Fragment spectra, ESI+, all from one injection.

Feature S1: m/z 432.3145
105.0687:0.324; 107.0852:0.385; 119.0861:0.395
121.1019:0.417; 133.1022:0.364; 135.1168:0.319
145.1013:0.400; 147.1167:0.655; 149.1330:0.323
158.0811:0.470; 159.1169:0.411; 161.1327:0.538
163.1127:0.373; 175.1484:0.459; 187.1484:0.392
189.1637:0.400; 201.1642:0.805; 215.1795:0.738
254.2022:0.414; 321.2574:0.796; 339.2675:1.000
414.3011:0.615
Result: The ion is C26H42NO4+. May be an in-source fragment. Confidence 1.00. RT = 318 s.
Fragment ions: m/z 414.3011 C26H40NO3+ (H2O lost); m/z 339.2675 C24H35O+ (C2H7NO3 lost); m/z 321.2574 C24H33+; m/z 254.2022 C19H26+•; m/z 215.1795 C16H23+; m/z 201.1642 C15H21+; m/z 189.1637 C14H21+; m/z 187.1484 C14H19+; m/z 175.1484 C13H19+; m/z 163.1127 C11H15O+; m/z 161.1327 C12H17+; m/z 159.1169 C12H15+; m/z 158.0811 C7H12NO3+; m/z 149.1330 C11H17+; m/z 147.1167 C11H15+; m/z 145.1013 C11H13+; m/z 135.1168 C10H15+; m/z 133.1022 C10H13+; m/z 121.1019 C9H13+; m/z 119.0861 C9H11+; m/z 107.0852 C8H11+

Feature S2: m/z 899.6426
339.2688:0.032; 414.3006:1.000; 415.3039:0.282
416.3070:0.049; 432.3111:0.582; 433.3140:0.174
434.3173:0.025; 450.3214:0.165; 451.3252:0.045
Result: The ion is C52H87N2O10+. Likely class: Steroids and steroid derivatives. Confidence 1.00. RT = 320 s.
Fragment ions: m/z 450.3214 C26H44NO5+; m/z 432.3111 C26H42NO4+; m/z 414.3006 C26H40NO3+

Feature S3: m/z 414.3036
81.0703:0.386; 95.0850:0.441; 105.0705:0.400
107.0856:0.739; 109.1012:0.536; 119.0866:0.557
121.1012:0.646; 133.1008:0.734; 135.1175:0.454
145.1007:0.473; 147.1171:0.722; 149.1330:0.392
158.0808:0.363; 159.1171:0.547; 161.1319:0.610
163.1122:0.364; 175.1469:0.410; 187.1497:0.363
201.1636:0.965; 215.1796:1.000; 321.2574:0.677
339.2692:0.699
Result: The ion is C26H40NO3+. Likely class: Steroids and steroid derivatives. May be an in-source fragment. Confidence 1.00. RT = 320 s.
Fragment ions: m/z 339.2692 C24H35O+ (C2H5NO2 lost); m/z 321.2574 C24H33+ (C2H7NO3 lost); m/z 215.1796 C16H23+; m/z 201.1636 C15H21+; m/z 163.1122 C11H15O+; m/z 161.1319 C12H17+; m/z 159.1171 C12H15+; m/z 158.0808 C7H12NO3+; m/z 149.1330 C11H17+; m/z 147.1171 C11H15+; m/z 145.1007 C11H13+; m/z 135.1175 C10H15+; m/z 133.1008 C10H13+; m/z 121.1012 C9H13+; m/z 119.0866 C9H11+; m/z 109.1012 C8H13+; m/z 107.0856 C8H11+; m/z 105.0705 C8H9+; m/z 95.0850 C7H11+; m/z 81.0703 C6H9+

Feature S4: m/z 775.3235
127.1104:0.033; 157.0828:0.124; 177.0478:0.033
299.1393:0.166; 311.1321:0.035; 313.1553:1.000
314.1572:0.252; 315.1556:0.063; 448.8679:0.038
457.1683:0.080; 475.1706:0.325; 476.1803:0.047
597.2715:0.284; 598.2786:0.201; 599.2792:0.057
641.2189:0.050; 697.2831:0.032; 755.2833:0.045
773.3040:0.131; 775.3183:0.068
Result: Ion C40H47N4O12+, likely [M+H]+ of C40H46N4O12; structure open. Likely class: Tetrapyrroles and derivatives. Confidence 0.91. RT = 324 s.
Fragment ions: m/z 775.3183 precursor; m/z 476.1803 C26H26N3O6+; m/z 475.1706 C23H27N2O9+; m/z 315.1556 C14H23N2O6+; m/z 313.1553 C18H21N2O3+; m/z 299.1393 C17H19N2O3+

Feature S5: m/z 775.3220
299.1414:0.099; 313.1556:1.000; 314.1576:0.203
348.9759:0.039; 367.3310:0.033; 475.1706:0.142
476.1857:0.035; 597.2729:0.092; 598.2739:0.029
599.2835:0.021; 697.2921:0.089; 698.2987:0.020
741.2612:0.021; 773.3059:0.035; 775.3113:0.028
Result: Ion C40H47N4O12+, likely [M+H]+ of C40H46N4O12; structure open. Likely class: Tetrapyrroles and derivatives. Confidence 0.93. RT = 325 s.
Fragment ions: m/z 475.1706 C23H27N2O9+; m/z 313.1556 C18H21N2O3+

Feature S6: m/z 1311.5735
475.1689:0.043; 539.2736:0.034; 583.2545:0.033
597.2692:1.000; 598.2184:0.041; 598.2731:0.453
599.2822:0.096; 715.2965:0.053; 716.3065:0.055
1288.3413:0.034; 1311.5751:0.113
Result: Unknown. RT = 352 s

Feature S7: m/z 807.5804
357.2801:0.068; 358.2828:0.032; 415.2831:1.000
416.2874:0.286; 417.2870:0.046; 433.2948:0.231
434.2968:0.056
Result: The ion is C48H80NaO8+. Likely class: Steroids and steroid derivatives. Confidence 0.97. RT = 356 s.
Fragment ions: m/z 433.2948 C26H41O5+; m/z 357.2801 C24H37O2+

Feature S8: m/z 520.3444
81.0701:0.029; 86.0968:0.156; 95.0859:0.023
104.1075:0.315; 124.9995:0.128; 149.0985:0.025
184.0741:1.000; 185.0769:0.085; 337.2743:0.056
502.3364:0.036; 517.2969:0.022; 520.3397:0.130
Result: Level 3: LPC 18:2 | C26H50NO7P | [M+H]+. Double-bond position and branching are not determined. RT = 379 s.
Fragment ions: m/z 520.3397 precursor; m/z 337.2743 C21H37O3+; m/z 184.0741 C5H15NO4P+; m/z 124.9995 C2H6O4P+; m/z 104.1075 C5H14NO+; m/z 86.0968 C5H12N+

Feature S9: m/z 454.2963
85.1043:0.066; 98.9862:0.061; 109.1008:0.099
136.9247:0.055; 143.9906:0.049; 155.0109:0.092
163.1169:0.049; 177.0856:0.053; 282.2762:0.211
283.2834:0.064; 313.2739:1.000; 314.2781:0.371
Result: lysophosphatidylethanolamine; LPE 16:0; C21H44NO7P; [M+H]+. Branching and the place of the chain on the backbone are not determined. RT = 386 s.
Fragment ions: m/z 313.2739 C19H37O3+; m/z 155.0109 C3H8O5P+; m/z 109.1008 C8H13+

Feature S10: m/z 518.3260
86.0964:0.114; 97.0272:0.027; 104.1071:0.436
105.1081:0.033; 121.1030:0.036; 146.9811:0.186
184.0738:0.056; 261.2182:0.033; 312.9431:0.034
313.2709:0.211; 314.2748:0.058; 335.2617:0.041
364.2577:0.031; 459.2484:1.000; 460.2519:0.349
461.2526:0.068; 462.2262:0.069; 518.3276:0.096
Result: Lipid LPC 16:0 (C24H50NO7P, [M+Na]+); chains and positions are not fixed. Confidence 0.96. RT = 389 s.
Fragment ions: m/z 518.3276 precursor; m/z 459.2484 C21H41NaO7P+ (C3H9N lost); m/z 146.9811 C2H5NaO4P+; m/z 104.1071 C5H14NO+; m/z 86.0964 C5H12N+

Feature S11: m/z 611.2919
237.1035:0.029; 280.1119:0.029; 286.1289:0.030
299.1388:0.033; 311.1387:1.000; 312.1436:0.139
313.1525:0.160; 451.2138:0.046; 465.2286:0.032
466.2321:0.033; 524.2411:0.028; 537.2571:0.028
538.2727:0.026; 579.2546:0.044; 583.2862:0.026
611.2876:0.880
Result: Ion C35H39N4O6+, likely [M+H]+ of C35H38N4O6; structure open. Likely class: Tetrapyrroles and derivatives. Confidence 0.96. RT = 394 s.
Fragment ions: m/z 611.2876 precursor; m/z 313.1525 C15H23NO6+•; m/z 311.1387 C18H19N2O3+
Structure candidates for C35H38N4O6 [M+H]+, most likely first: C=CC1=C(C)C(C=c2[nH]c(=Cc3[nH]c(C=C4NC(=O)C(C)=C4C=C)c(C)c3CCC(=O)OC)c(CCC(=O)OC)c2C)=NC1=O 0.30; C=CC1=C(C)C(C=C2NC(=O)C(CCC(=O)OC)=C2C)=NC1=Cc1[nH]c(C=C2NC(=O)C(CCC(=O)OC)=C2C)c(C=C)c1C 0.04; C=CC1=C(C)C(=O)NC1=Cc1[nH]c(C=c2[nH]c(=CC3=NC(=O)C(C)=C3C=C)c(C)c2CCC(=O)OC)c(CCC(=O)OC)c1C 0.03; none of these 0.63

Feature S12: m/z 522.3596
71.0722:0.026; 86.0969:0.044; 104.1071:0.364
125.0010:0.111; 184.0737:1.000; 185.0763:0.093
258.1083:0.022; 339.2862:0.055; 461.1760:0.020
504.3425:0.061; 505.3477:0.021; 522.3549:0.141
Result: [M+H]+ of LPC 18:1, C26H52NO7P (rule-based lipid annotation). Double-bond position and branching are not determined. RT = 399 s.
Fragment ions: m/z 522.3549 precursor; m/z 184.0737 C5H15NO4P+; m/z 104.1071 C5H14NO+; m/z 86.0969 C5H12N+

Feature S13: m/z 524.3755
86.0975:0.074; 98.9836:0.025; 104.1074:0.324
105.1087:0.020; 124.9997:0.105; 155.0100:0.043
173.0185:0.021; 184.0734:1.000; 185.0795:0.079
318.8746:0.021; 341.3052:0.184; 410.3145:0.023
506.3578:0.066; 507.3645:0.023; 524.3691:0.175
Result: [M+H]+ of LPC 18:0, C26H54NO7P (rule-based lipid annotation). RT = 428 s.
Fragment ions: m/z 524.3691 precursor; m/z 341.3052 C21H41O3+; m/z 184.0734 C5H15NO4P+; m/z 155.0100 C3H8O5P+; m/z 124.9997 C2H6O4P+; m/z 104.1074 C5H14NO+

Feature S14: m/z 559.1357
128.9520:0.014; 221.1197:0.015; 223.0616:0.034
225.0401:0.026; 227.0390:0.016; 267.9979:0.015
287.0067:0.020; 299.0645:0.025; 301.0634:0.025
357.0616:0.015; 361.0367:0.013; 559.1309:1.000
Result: Not annotated. RT = 507 s

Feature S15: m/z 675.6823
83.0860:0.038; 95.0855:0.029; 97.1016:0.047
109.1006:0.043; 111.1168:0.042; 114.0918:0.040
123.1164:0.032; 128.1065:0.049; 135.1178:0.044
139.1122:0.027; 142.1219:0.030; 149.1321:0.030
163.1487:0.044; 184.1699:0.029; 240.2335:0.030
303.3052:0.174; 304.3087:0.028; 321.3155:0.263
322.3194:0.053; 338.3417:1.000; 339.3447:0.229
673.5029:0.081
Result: The ion is C44H87N2O2+. Likely class: Fatty Acyls. Confidence 0.99. RT = 553 s.
Fragment ions: m/z 338.3417 C22H44NO+; m/z 321.3155 C22H41O+; m/z 303.3052 C22H39+; m/z 163.1487 C12H19+; m/z 135.1178 C10H15+; m/z 128.1065 C7H14NO+; m/z 111.1168 C8H15+; m/z 109.1006 C8H13+; m/z 97.1016 C7H13+

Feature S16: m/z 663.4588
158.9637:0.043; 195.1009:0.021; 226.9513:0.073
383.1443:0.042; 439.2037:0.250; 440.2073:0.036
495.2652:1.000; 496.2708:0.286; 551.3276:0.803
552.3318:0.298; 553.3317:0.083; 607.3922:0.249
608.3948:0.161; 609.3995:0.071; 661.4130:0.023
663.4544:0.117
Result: [M+H]+, C42H63O4P, CC(C)(C)c1ccc(OP(=O)(Oc2ccc(C(C)(C)C)cc2C(C)(C)C)Oc2ccc(C(C)(C)C)cc2C(C)(C)C)c(C(C)(C)C)c1, Tris(2,4-di-tert-butylphenyl)phosphate [level 2]. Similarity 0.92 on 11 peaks. RT = 675 s.
Fragment ions: m/z 663.4544 precursor; m/z 607.3922 C38H56O4P+ (C4H8 lost); m/z 551.3276 C34H48O4P+; m/z 495.2652 C30H40O4P+; m/z 439.2037 C26H32O4P+

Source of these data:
Sample origin: Homo sapiens
Acquired on: maXis
Preparation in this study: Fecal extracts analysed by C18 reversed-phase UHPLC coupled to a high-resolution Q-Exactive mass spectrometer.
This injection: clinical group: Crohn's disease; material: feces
Study: IBD Severity Part 2 Human Samples
Accession: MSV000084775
